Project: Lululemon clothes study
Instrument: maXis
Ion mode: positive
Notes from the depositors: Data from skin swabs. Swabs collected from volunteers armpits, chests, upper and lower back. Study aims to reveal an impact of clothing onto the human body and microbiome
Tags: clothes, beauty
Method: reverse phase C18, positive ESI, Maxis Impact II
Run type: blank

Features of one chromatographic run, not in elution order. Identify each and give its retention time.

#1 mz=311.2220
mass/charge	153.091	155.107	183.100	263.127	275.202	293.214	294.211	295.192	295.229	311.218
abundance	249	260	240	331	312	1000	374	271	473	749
label	C9H13O2+	C9H15O2+	C10H15O3+	-	C18H27O2+ (2 H2O lost)	C18H29O3+ (H2O lost)	-	C17H27O4+ (CH4 lost)	-	C18H31O4+ (precursor)
What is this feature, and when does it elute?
Ion formula C18H31O4+; adduct and structure open. Estimated probability 0.91. Observed at 4.4 min.

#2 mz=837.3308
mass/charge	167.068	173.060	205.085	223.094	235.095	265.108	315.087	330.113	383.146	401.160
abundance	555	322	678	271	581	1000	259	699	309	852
label	-	C11H9O2+	C12H13O3+	C12H15O4+	C13H15O4+	C14H17O5+	C17H15O6+	-	-	C22H25O7+
Identity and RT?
Ion formula C44H53O16+; adduct and structure open. Estimated probability 1.00. Observed at 3.1 min.

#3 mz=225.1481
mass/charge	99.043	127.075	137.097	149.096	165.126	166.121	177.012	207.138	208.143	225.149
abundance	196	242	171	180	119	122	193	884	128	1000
label	C5H7O2+	C7H11O2+ (C6H10O lost)	C9H13O+ (C4H8O2 lost)	C10H13O+ (C3H8O2 lost)	C11H17O+ (C2H4O2 lost)	-	-	C13H19O2+ (H2O lost)	-	C13H21O3+ (precursor)
Identity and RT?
Ion formula C13H21O3+; adduct and structure open. Estimated probability 0.93. Observed at 3.1 min.

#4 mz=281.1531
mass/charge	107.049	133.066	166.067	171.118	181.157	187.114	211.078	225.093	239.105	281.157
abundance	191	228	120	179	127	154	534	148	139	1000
label	C7H7O+	C9H9O+	-	C13H15+	-	C13H15O+ (C6H6O lost)	C14H11O2+ (C5H10 lost)	C15H13O2+ (C4H8 lost)	C16H15O2+ (C3H6 lost)	C19H21O2+ (precursor)
What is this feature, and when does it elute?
Ion formula probably C19H21O2+. Estimated probability 0.85. Observed at 4.5 min.

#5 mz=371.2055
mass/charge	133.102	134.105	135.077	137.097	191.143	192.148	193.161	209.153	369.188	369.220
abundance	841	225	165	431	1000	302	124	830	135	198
label	C10H13+	-	-	C9H13O+	C13H19O+	-	-	C13H21O2+	-	-
Identity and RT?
Ion formula C19H31O7+; adduct and structure open. Estimated probability 0.91. Observed at 3.0 min.

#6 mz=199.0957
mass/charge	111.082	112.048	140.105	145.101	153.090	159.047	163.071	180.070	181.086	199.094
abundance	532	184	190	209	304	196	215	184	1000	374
label	C7H11O+ (C3H4O3 lost)	-	-	-	C9H13O2+ (CH2O2 lost)	-	-	-	C10H13O3+ (H2O lost)	C10H15O4+ (precursor)
Identity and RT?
Ion formula C10H15O4+; adduct and structure open. Estimated probability 0.94. Observed at 2.2 min.
Candidates for C10H14O4 [M+H]+, with the chance of each: Cephalosporolide F, CC1CCC2(CC3OC(=O)CC3O2)O1 5% | 6-Hydroxyramulosin, CC1CC2CC(O)CC(O)=C2C(=O)O1 4% | CC1CC2C(=C(O)CCC2O)C(=O)O1 3% | none of these 88%

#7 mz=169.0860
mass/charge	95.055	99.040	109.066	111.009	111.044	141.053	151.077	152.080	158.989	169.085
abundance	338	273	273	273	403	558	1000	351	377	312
label	-	-	C7H9O+ (C2H4O2 lost)	C5H3O3+ (C4H10 lost)	C6H7O2+ (C3H6O lost)	C7H9O3+ (C2H4 lost)	C9H11O2+ (H2O lost)	-	-	C9H13O3+ (precursor)
What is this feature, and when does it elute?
Ion formula probably C9H13O3+. Estimated probability 0.65. Observed at 2.0 min.
Candidates for C9H12O3 [M+H]+, with the chance of each: 2-(3-oxobutyl)cyclopentane-1,3-dione, CC(=O)CCC1C(=O)CCC1=O 10% | none of these 90%

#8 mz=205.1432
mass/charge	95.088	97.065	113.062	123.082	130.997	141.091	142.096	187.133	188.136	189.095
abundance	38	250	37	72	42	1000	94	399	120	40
label	-	C6H9O+	-	C8H11O+ (C2H10O3 lost)	-	C8H13O2+ (C2H8O2 lost)	-	C10H19O3+ (H2O lost)	-	-
Identity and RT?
C10H21O4+; most likely C10H20O4 as [M+H]+. No structure assigned. Estimated probability 0.92. Observed at 2.8 min.

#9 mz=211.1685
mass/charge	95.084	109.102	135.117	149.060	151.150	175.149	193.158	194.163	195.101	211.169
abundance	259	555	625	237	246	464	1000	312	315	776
label	C7H11+	C8H13+	C10H15+ (C3H8O2 lost)	-	C11H19+ (C2H4O2 lost)	C13H19+ (2 H2O lost)	C13H21O+ (H2O lost)	-	-	C13H23O2+ (precursor)
Which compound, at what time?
Ion formula C13H23O2+; adduct and structure open. Estimated probability 1.00. Observed at 3.6 min.

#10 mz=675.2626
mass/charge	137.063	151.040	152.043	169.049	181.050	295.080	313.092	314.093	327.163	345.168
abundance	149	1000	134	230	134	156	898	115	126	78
label	-	C8H7O3+	-	C8H9O4+	C9H9O4+	C14H15O7+	C14H17O8+	-	C13H27O9+	-
Annotation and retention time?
C34H43O14+; most likely C34H42O14 as [M+H]+. No structure assigned. Likely class: Lignan glycosides. Estimated probability 0.95. Observed at 3.5 min.
Candidates for C34H42O14 [M+H]+, with the chance of each: COc1cc(CC(CO)C(CO)Cc2ccc(OC3OC(COC(=O)c4ccc(O)c(OC)c4)C(O)C(O)C3O)c(OC)c2)ccc1O 44% | none of these 56%

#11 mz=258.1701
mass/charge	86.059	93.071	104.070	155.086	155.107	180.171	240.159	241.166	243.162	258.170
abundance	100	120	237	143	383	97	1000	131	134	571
label	C4H8NO+	C7H9+	C4H10NO2+	C12H11+	C9H15O2+	-	C13H22NO3+ (H2O lost)	-	-	C13H24NO4+ (precursor)
Which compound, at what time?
Ion formula probably C13H24NO4+. Estimated probability 0.57. Observed at 3.5 min.

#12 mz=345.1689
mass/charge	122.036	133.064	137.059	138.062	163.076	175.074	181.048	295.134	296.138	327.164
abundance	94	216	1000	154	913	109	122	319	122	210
label	-	C9H9O+	C8H9O2+	-	C10H11O2+	C11H11O2+	C9H9O4+	C19H19O3+ (CH6O2 lost)	-	-
What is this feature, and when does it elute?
Ion formula C20H25O5+; adduct and structure open. Likely class: Dibenzylbutane lignans. Estimated probability 1.00. Observed at 3.0 min.

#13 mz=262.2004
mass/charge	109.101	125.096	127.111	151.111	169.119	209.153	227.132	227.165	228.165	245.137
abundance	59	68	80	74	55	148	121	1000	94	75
label	C8H13+	C8H13O+	C8H15O+	C10H15O+	-	C13H21O2+ (2 H2O + NH3 lost)	-	C13H23O3+ (H2O + NH3 lost)	-	-
Identity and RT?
C13H28NO4+; most likely C13H24O4 as [M+NH4]+. No structure assigned. Estimated probability 0.94. Observed at 2.9 min.
